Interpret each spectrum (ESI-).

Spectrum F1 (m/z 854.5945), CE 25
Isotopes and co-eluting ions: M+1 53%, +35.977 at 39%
# dominant
305.2497 [C20H33O2-] / 794.5737 [C45H81NO8P- (C2H4O2 lost)]
# major
255.2336 [C16H31O2-] / 281.2496 [C18H33O2-] / 331.2657 [C22H35O2-]
# minor
112.9851 / 168.0428 [C4H11NO4P-] / 279.2339 [C18H31O2-] / 307.2661 [C20H35O2-]
# trace
506.3249
What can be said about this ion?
Fragments are those of a phosphatidylcholine. Mass fits PC 38:4, C46H84NO8P, as [M+HCOO]-. RT = 612 s

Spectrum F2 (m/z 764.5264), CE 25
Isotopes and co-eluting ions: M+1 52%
# dominant
283.2652 [C18H35O2-] / 301.2184 [C20H29O2-]
# major
253.2182 [C16H29O2-] / 254.2216 / 704.5530
# minor
255.2250 / 257.2281 [C19H29-] / 303.2342 [C20H31O2-] / 480.3128 / 764.5261 [C43H75NO8P- precursor]
Which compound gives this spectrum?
[M-H]- of PE 18:0_20:5, C43H76NO8P (rule-based lipid annotation). RT = 609 s

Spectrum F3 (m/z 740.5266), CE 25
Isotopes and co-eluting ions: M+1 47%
# dominant
279.2339 [C18H31O2-] / 281.2496 [C18H33O2-]
# minor
740.5270 [C41H75NO8P- precursor]
# trace
140.0114 / 196.0382 / 213.8219 / 253.2191 / 307.2649 / 476.2809 / 478.2959
Best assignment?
phosphatidylethanolamine; PE 18:1_18:2; C41H76NO8P; [M-H]-. RT = 610 s

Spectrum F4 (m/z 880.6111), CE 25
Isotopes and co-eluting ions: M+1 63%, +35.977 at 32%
# dominant
112.9849 / 281.2492 [C18H33O2-] / 331.2654 [C22H35O2-]
# major
253.2184 [C16H29O2-] / 820.5889 [C47H83NO8P- (C2H4O2 lost)]
# minor
168.0429 [C4H11NO4P-] / 279.2354 / 305.2503 [C20H33O2-] / 307.2675 / 359.2994
Which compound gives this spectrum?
Lipid: PC 18:1_22:4 (C48H86NO8P, [M+HCOO]-). RT = 611 s

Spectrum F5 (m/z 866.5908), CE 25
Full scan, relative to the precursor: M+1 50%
# dominant
303.2343 [C20H31O2-] / 329.2491 [C22H33O2-] / 806.5823
# major
295.2651 [C19H35O2-]
# minor
213.8876 / 213.9101 / 269.2501 [C17H33O2-] / 301.9446 / 330.2545 / 331.2578
Which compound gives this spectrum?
Ion formula probably C48H85NO10P-. RT = 610 s

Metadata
Source: Homo sapiens
Acquired on: ABI Sciex 6600 TripleTOF
Sample: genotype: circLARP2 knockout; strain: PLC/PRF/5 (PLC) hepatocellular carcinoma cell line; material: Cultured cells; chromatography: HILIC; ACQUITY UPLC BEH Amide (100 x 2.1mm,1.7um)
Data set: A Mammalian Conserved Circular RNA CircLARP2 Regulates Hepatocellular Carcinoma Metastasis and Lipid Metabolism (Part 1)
